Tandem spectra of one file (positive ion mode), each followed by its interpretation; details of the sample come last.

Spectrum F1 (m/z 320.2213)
166.085/100 "C9H12NO2+ (*NC(Cc1ccccc1)C(=O)O)"
120.079/87
167.088/12
121.082/7
155.144/7
85.101/3 "C6H13+"
149.061/3
Annotation: [M+H]+ of Phe-C10:0 (C19H29NO3); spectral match. CCCCCCCCCC(=O)NC(Cc1ccccc1)C(=O)O. RT = 268 s

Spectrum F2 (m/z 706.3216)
428.213/100
429.216/20
331.160/17
706.323/17 "C32H48N7O9S+ precursor"
226.117/10 "C10H16N3O3+"
251.120/7
217.081/5
216.096/5
234.107/5
206.099/4
198.123/4
120.080/4
279.115/3
314.135/3
323.169/3
301.149/3
376.168/3
341.177/2
332.164/2
430.216/2
195.111/2
Annotation: Likely formula C32H47N7O9S ([M+H]+, ion C32H48N7O9S+). RT = 147 s.
Possible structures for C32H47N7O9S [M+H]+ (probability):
- CSCCC(N)C(=O)NC(Cc1ccccc1)C(=O)N1CCCC1C(=O)N1CCCC1C(=O)NC(CCC(N)=O)C(=O)NC(CO)C(=O)O (in silico): 0.19
- something else: 0.81

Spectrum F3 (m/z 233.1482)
233.148/100 "C10H21N2O4+ precursor"
86.095/59 "C5H12N+"
132.100/56 "C6H14NO2+"
187.142/47 "C9H19N2O2+ (CH2O2 lost)"
215.139/35
110.069/17
169.131/11 "C9H17N2O+ (CH2O2 + H2O lost)"
75.063/10
84.046/9
87.100/9
156.078/8
129.102/8 "C6H13N2O+"
136.074/8 "C8H10NO+ (C2H11NO3 lost)"
185.164/6
120.082/6
222.114/5
84.077/5
83.053/5
111.064/5
133.103/5
147.123/5
216.126/5
Annotation: Likely formula C10H20N2O4 ([M+H]+, ion C10H21N2O4+). RT = 35 s.
Possible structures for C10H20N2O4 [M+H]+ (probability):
- Threonylleucine, CC(C)CC(NC(=O)C(N)C(C)O)C(=O)O: 0.06
- Thr-Ile, CCC(C)C(NC(=O)C(N)C(C)O)C(=O)O: 0.04
- something else: 0.90

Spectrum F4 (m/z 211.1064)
141.100/100 "C7H13N2O+ (C3H2O2 lost)"
211.107/70 "C10H15N2O3+ precursor"
169.095/66 "C8H13N2O2+ (C2H2O lost)"
84.080/34 "C5H10N+"
113.107/32 "C6H13N2+ (C4H2O3 lost)"
136.071/29
85.039/23 "C3H5N2O+"
129.100/21 "C6H13N2O+ (C4H2O2 lost)"
183.148/19
113.032/17
185.169/12
91.052/10 "C7H7+"
175.092/10
84.043/10 "C4H6NO+"
154.071/10
155.074/10
130.101/9
196.120/9
146.130/8
165.049/8
110.070/8
86.094/8
Annotation: The ion is C10H15N2O3+. Possibly formed in the source. RT = 42 s

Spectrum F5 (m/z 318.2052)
166.084/100 "C9H12NO2+"
120.078/59
167.093/23 "C9H13NO2+•"
301.020/8
150.065/7
188.965/7
135.112/7
135.131/7
94.077/6
187.951/6
176.941/6
186.924/6
136.124/5
148.946/5
194.937/5
212.941/5
239.990/5
211.054/5
276.952/5
296.136/5
125.057/5
250.936/5
Annotation: The ion is C19H28NO3+. RT = 246 s

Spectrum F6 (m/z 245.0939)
181.095/100 "C9H13N2O2+ (CH4OS lost)"
132.101/12 "C6H14NO2+"
201.121/11 "C9H17N2O3+ (CS lost)"
125.069/11 "C6H9N2O+"
86.095/10 "C5H12N+"
182.099/8
116.069/7 "C5H10NO2+"
245.092/6 "C10H17N2O3S+ precursor"
141.101/6 "C7H13N2O+"
104.051/5 "C4H10NS+"
187.108/5
212.090/4
129.100/4 "C6H13N2O+"
84.079/4 "C5H10N+"
227.083/4 "C10H15N2O2S+ (H2O lost)"
110.071/3
166.083/3
153.100/3
153.063/2
183.111/2
203.137/2
120.081/2
Annotation: Likely formula C10H16N2O3S ([M+H]+, ion C10H17N2O3S+). Likely class: Carboxylic acids and derivatives. RT = 34 s.
Possible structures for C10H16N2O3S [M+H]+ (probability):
- Cyclo(L-Pro-OMet), C[S+]([O-])CCC1NC(=O)C2CCCN2C1=O: 0.41
- something else: 0.59

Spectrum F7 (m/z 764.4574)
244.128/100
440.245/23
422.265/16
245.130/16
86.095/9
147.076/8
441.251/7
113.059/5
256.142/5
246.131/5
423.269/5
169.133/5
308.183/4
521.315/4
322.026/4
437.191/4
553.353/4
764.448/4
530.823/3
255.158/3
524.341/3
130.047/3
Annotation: No annotation. RT = 199 s

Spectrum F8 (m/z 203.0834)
155.080/100 "C7H11N2O2+ (CH4S lost)"
188.069/40
127.087/16
146.058/15
118.064/8 "C8H8N+ (H7NO2S lost)"
144.080/6
99.052/6
143.070/5
115.054/4
84.045/4
156.086/4
120.080/4
203.084/4 "C8H15N2O2S+ precursor"
117.060/4
170.062/4
132.079/3
82.063/3
100.053/3
130.064/2
142.064/2
85.083/2
159.094/2
Annotation: Likely formula C8H14N2O2S ([M+H]+, ion C8H15N2O2S+). RT = 57 s

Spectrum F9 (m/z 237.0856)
146.058/100 "C9H8NO+ (C2H5NO3 lost)"
192.063/98 "C10H10NO3+ (CH3NO lost)"
136.074/97 "C8H10NO+"
174.052/53 "C10H8NO2+ (CH5NO2 lost)"
118.063/39 "C8H8N+"
220.061/35
237.083/31 "C11H13N2O4+ precursor"
94.063/28 "C6H8N+"
202.048/25 "C11H8NO3+ (H2O + NH3 lost)"
150.054/22 "C8H8NO2+ (*C(=O)c1ccccc1NC=O)"
164.070/18 "C9H10NO2+ (*CC(=O)c1ccccc1NC=O)"
120.043/15 "C7H6NO+ (*c1ccccc1NC=O)"
147.059/11
132.042/10
117.057/9
175.058/9
148.037/8
193.063/7
191.080/7 "C10H11N2O2+ (CH2O2 lost)"
203.052/7
137.078/7
119.066/7
Annotation: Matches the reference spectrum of Formylkynurenine. Formula C11H12N2O4, ion [M+H]+, structure OC(=O)C(N)CC(=O)c1ccccc1NC=O. RT = 32 s

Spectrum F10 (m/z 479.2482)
183.148/100 "C10H19N2O+"
211.145/80 "C16H19+"
479.241/49 "C23H35N4O7+ precursor"
136.075/47 "C8H10NO+"
269.112/38 "C15H15N3O2+•"
284.160/30
110.070/30 "C5H8N3+"
270.140/28
86.094/27
173.091/23 "C7H13N2O3+"
253.132/22 "C16H17N2O+"
270.117/21 "C12H18N2O5+•"
374.207/20
229.154/14 "C14H19N3+•"
251.099/13 "C12H15N2O4+"
119.048/13 "C8H7O+"
184.154/13
175.086/12
382.189/12
185.091/11 "C8H13N2O3+"
271.139/11
364.232/11 "C20H32N2O4+•"
Annotation: Likely formula C23H34N4O7 ([M+H]+, ion C23H35N4O7+). RT = 100 s.
Possible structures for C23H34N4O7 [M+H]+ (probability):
- CCC(C)C(NC(=O)C1CCCN1)C(=O)NC(Cc1ccc(O)cc1)C(=O)NC(CO)C(=O)O (in silico): 0.06
- CC(C)CC(NC(=O)C1CCCN1)C(=O)NC(Cc1ccc(O)cc1)C(=O)NC(CO)C(=O)O (in silico): 0.04
- something else: 0.90

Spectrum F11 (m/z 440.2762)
184.071/100 "C5H15NO4P+"
440.276/83 "C20H43NO7P+ precursor"
104.106/54 "C5H14NO+"
124.997/10
130.064/10 "C9H8N+"
185.070/9
258.113/9
381.140/6
192.044/6
409.125/6
87.099/5
247.136/5
399.786/5
312.116/5 "C11H23NO7P+"
364.203/5
438.186/5
326.889/5
222.990/4
242.989/4
143.081/4
239.019/4
407.213/4
Annotation: Fragments are those of a lysophosphatidylcholine. Mass fits LPC 12:0, C20H42NO7P, as [M+H]+. RT = 217 s

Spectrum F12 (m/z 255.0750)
227.080/100 "C13H11N2O2+ (CO lost)"
255.075/93 "C14H11N2O3+ precursor"
181.075/92 "C12H9N2+ (C2H2O3 lost)"
209.069/39 "C13H9N2O+ (CH2O2 lost)"
154.063/39 "C11H8N+"
228.081/15
237.063/13 "C14H9N2O2+ (H2O lost)"
182.077/9
210.075/8
153.052/8
182.054/8
155.060/6 "C10H7N2+"
127.054/5 "C10H7+"
128.048/5 "C9H6N+"
179.060/5 "C12H7N2+ (C2H4O3 lost)"
180.065/4
164.051/2
130.063/2 "C9H8N+"
170.059/2 "C11H8NO+ (C3H3NO2 lost)"
206.065/2
Annotation: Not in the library, but it fragments like 11-Hydroxycanthin-6-one (O=c1cccc2c1c1cc[nH]c3ccc(=O)n2c31) offset by +18.0106 = +H2O. That gives C14H11N2O3+. The formula is firmer than the structure. RT = 188 s

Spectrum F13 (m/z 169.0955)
141.100/100 "C7H13N2O+ (CO lost)"
169.095/57 "C8H13N2O2+ precursor"
113.106/40 "C6H13N2+ (C2O2 lost)"
99.054/19 "C4H7N2O+ (C4H6O lost)"
126.090/14 "C7H12NO+ (HNCO lost)"
142.104/9
86.095/7 "C5H12N+ (C3HNO2 lost)"
127.048/5
143.111/5
97.061/4
100.056/3
114.091/3
96.080/3
87.055/3
152.073/2
124.074/2
134.007/2
98.096/2
150.096/2
Annotation: The ion is C8H13N2O2+. RT = 60 s

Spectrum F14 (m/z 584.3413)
360.191/100 "C24H26NO2+"
361.191/30 "C28H25+"
263.137/26 "C14H19N2O3+"
197.161/14
230.112/12 "C9H16N3O4+"
225.159/11
98.096/10 "C6H12N+"
151.049/9 "C7H7N2O2+"
326.208/8 "C21H28NO2+"
264.141/8
344.179/7 "C15H26N3O6+"
236.137/6 "C12H18N3O2+"
229.153/6 "C11H21N2O3+"
126.050/5
86.095/5 "C5H12N+"
219.112/5 "C12H15N2O2+"
241.150/5
114.088/5
362.194/4
474.738/4
120.078/4
584.336/4 "C31H46N5O6+ precursor"
Annotation: Likely formula C31H45N5O6 ([M+H]+, ion C31H46N5O6+). RT = 182 s

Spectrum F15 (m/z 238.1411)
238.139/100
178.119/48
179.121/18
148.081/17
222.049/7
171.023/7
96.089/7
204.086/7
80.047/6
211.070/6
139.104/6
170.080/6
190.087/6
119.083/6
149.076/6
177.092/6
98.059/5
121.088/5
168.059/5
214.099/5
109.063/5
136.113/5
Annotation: Unassigned. RT = 206 s

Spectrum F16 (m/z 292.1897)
166.085/100 "C9H12NO2+ (*NC(Cc1ccccc1)C(=O)O)"
120.079/95
127.110/11 "C8H15O+ (*C(=O)CCCCCCC)"
167.089/8
121.083/6
149.056/2
128.113/2
Annotation: Phe-C8:0, C17H25NO3, [M+H]+, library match (level 2). SMILES CCCCCCCC(=O)NC(Cc1ccccc1)C(=O)O. RT = 228 s

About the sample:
Acquired on: maXis
Method: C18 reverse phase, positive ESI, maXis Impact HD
Run type: blank
Data set: HMP cultures full set
Tags: bacteria, cultures, gut
MassIVE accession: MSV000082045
